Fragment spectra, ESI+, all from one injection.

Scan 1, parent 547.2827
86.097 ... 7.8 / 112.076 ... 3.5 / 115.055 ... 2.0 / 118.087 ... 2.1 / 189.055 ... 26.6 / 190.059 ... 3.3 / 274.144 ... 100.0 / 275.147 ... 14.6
The ion is C32H39N2O6+. Retention time: 3.6 min.
Annotated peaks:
- m/z 86.097 C5H12N+
- m/z 189.055 C11H9O3+
- m/z 274.144 C16H20NO3+

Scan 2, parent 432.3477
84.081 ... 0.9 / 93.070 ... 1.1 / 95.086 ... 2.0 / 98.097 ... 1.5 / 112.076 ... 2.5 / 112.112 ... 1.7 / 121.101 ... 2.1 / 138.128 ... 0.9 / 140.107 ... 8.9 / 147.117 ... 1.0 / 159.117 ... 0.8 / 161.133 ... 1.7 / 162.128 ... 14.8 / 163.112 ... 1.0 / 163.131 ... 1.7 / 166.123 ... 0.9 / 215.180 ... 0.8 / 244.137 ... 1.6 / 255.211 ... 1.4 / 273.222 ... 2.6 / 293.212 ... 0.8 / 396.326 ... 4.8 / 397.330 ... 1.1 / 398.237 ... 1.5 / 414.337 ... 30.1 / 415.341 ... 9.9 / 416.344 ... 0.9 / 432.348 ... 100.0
C27H46NO3+; most likely C27H45NO3 as [M+H]+. No structure assigned. Class: Steroids and steroid derivatives. Retention time: 3.7 min.
Annotated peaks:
- m/z 95.086 C7H11+
- m/z 98.097 C6H12N+
- m/z 112.076 C6H10NO+
- m/z 112.112 C7H14N+
- m/z 121.101 C9H13+
- m/z 140.107 C8H14NO+
- m/z 161.133 C12H17+
- m/z 162.128 C11H16N+
- m/z 255.211 C19H27+
- m/z 273.222 C19H29O+
- m/z 396.326 C27H42NO+ loss of 2 H2O
- m/z 414.337 C27H44NO2+ loss of H2O
- m/z 432.348 precursor

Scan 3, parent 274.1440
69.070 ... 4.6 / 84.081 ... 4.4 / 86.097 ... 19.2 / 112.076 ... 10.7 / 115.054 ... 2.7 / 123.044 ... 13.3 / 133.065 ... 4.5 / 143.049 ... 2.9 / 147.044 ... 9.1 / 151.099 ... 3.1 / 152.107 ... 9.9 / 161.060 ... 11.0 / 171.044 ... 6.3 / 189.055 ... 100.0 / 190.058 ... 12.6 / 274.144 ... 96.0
The ion is C16H20NO3+. Retention time: 3.6 min.
Annotated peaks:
- m/z 69.070 C5H9+
- m/z 84.081 C5H10N+
- m/z 86.097 C5H12N+
- m/z 112.076 C6H10NO+
- m/z 123.044 C7H7O2+
- m/z 133.065 C9H9O+
- m/z 147.044 C9H7O2+
- m/z 152.107 C9H14NO+
- m/z 161.060 C10H9O2+
- m/z 171.044 C11H7O2+
- m/z 189.055 C11H9O3+ loss of C5H11N
- m/z 274.144 precursor

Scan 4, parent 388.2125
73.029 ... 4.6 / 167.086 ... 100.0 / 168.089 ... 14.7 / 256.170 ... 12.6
The ion is C22H30NO5+. Retention time: 3.3 min.
Annotated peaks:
- m/z 73.029 C3H5O2+
- m/z 167.086 C13H11+
- m/z 256.170 C17H22NO+

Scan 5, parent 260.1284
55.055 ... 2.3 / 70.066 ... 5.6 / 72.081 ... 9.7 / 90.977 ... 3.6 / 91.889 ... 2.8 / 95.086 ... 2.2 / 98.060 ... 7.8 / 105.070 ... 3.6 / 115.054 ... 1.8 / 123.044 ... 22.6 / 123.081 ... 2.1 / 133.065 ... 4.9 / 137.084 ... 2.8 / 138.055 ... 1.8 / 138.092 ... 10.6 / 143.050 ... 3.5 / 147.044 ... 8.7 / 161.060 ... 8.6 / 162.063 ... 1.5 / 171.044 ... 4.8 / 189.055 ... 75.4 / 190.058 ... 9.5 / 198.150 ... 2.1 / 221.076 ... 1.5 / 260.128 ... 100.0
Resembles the [M+H]+ spectrum of Piperyline (O=C(C=CC=Cc1ccc2c(c1)OCO2)N1CCCC1, m/z 272.1281); the precursor differs by -C. Likely C15H17NO3, observed as [M+H]+. Treat the relationship as a lead only. Retention time: 3.3 min.
Annotated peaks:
- m/z 98.060 C5H8NO+
- m/z 105.070 C8H9+
- m/z 115.054 C9H7+
- m/z 123.044 C7H7O2+
- m/z 133.065 C9H9O+
- m/z 143.050 C10H7O+
- m/z 147.044 C9H7O2+
- m/z 161.060 C10H9O2+ loss of C5H9NO
- m/z 171.044 C11H7O2+ loss of C4H11NO
- m/z 189.055 C11H9O3+ loss of C4H9N
- m/z 260.128 precursor

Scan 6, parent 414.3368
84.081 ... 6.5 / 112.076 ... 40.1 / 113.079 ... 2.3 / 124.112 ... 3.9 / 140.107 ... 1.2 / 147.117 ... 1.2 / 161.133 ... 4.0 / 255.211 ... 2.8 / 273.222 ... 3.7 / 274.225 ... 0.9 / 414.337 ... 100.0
The ion is C27H44NO2+. Retention time: 3.6 min.
Annotated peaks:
- m/z 84.081 C5H10N+
- m/z 112.076 C6H10NO+
- m/z 124.112 C8H14N+
- m/z 161.133 C12H17+
- m/z 255.211 C19H27+
- m/z 273.222 C19H29O+
- m/z 414.337 precursor

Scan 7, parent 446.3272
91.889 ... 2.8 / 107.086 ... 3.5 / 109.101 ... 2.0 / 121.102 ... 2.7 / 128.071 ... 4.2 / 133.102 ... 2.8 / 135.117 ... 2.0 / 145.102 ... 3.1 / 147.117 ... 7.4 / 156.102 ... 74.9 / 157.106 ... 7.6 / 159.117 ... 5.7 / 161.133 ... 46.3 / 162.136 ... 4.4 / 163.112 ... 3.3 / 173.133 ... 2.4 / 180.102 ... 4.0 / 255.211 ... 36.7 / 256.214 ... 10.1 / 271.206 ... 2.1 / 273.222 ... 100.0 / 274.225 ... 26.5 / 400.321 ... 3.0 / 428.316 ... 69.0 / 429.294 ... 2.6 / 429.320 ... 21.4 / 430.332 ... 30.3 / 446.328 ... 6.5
The ion is C27H44NO4+. Class: Steroids and steroid derivatives. Retention time: 3.5 min.
Annotated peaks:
- m/z 128.071 C6H10NO2+
- m/z 147.117 C11H15+
- m/z 156.102 C8H14NO2+
- m/z 159.117 C12H15+
- m/z 161.133 C12H17+
- m/z 180.102 C10H14NO2+
- m/z 255.211 C19H27+
- m/z 273.222 C19H29O+
- m/z 428.316 C27H42NO3+ loss of H2O
- m/z 446.328 precursor

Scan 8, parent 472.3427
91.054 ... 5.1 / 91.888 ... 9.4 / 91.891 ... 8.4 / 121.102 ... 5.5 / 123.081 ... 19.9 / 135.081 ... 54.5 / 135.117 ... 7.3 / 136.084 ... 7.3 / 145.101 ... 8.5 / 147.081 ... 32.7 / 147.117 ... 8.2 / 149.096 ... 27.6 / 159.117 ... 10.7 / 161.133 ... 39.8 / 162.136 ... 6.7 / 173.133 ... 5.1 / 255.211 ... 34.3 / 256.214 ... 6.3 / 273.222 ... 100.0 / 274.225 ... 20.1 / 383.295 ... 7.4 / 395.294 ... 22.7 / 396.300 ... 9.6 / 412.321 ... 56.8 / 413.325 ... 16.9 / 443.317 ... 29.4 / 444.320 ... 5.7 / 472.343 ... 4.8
The ion is C29H46NO4+. Retention time: 3.6 min.
Annotated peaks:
- m/z 91.054 C7H7+
- m/z 121.102 C9H13+
- m/z 123.081 C8H11O+
- m/z 135.081 C9H11O+
- m/z 135.117 C10H15+
- m/z 145.101 C11H13+
- m/z 147.081 C10H11O+
- m/z 147.117 C11H15+
- m/z 149.096 C10H13O+
- m/z 159.117 C12H15+
- m/z 161.133 C12H17+
- m/z 173.133 C13H17+
- m/z 255.211 C19H27+
- m/z 273.222 C19H29O+
- m/z 383.295 C26H39O2+ loss of C3H7NO2
- m/z 395.294 C27H39O2+ loss of C2H7NO2
- m/z 412.321 C27H42NO2+ loss of C2H4O2
- m/z 443.317 C28H43O4+ loss of CH3N
- m/z 472.343 precursor

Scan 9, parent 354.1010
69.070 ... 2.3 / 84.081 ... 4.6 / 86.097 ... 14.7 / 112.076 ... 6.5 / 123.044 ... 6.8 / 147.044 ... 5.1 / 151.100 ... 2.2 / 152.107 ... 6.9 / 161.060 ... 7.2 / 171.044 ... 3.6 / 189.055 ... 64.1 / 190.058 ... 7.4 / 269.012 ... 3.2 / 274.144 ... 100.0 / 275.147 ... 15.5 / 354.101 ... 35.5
C16H20NO6S+; most likely C16H19NO6S as [M+H]+. No structure assigned. Retention time: 3.5 min.
Annotated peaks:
- m/z 84.081 C5H10N+
- m/z 86.097 C5H12N+
- m/z 112.076 C6H10NO+
- m/z 123.044 C7H7O2+
- m/z 147.044 C9H7O2+
- m/z 152.107 C9H14NO+
- m/z 161.060 C10H9O2+
- m/z 189.055 C11H9O3+
- m/z 274.144 C16H20NO3+ loss of SO3
- m/z 354.101 precursor
Structure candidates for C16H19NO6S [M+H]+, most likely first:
- O=C(C=CC=Cc1ccc(O)c(OS(=O)(=O)O)c1)N1CCCCC1 (in silico): 0.08
- O=C(C=CC=Cc1ccc(OS(=O)(=O)O)c(O)c1)N1CCCCC1 (in silico): 0.07
- none of these: 0.85

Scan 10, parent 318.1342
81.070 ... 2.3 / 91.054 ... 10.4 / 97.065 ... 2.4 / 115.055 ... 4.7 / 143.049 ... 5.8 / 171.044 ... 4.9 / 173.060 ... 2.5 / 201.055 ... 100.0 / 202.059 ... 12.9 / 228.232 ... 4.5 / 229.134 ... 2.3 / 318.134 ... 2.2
The ion is C17H20NO5+. Retention time: 3.8 min.
Annotated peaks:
- m/z 91.054 C7H7+
- m/z 115.055 C9H7+
- m/z 143.049 C10H7O+
- m/z 171.044 C11H7O2+
- m/z 201.055 C12H9O3+
- m/z 318.134 precursor

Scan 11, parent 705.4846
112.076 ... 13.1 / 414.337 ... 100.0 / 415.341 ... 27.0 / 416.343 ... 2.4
No confident match or formula. Retention time: 3.6 min.

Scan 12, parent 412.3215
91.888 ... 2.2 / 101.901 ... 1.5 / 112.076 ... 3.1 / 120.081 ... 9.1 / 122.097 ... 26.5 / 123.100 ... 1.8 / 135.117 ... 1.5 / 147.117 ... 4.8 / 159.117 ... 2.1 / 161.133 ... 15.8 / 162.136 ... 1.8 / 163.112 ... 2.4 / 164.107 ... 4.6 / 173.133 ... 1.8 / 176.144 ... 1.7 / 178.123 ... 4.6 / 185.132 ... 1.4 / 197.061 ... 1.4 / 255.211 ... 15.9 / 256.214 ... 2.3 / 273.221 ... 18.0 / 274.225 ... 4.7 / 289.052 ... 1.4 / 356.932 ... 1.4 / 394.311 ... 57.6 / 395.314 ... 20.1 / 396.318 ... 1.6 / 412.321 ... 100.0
The ion is C27H42NO2+. Class: Steroids and steroid derivatives. Retention time: 3.7 min.
Annotated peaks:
- m/z 112.076 C6H10NO+
- m/z 120.081 C8H10N+
- m/z 122.097 C8H12N+
- m/z 147.117 C11H15+
- m/z 161.133 C12H17+
- m/z 163.112 C11H15O+
- m/z 164.107 C10H14NO+
- m/z 178.123 C11H16NO+
- m/z 255.211 C19H27+
- m/z 273.221 C19H29O+
- m/z 394.311 C27H40NO+ loss of H2O
- m/z 412.321 precursor

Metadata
Organism: Homo sapiens
MS platform: Q Exactive
Study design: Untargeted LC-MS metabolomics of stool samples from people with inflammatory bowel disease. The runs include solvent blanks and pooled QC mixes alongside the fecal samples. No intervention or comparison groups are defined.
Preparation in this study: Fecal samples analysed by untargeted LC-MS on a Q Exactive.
Material: feces
Clinical group: inflammatory bowel disease
Title: IBD Stool Samples Metabolomics
Tags: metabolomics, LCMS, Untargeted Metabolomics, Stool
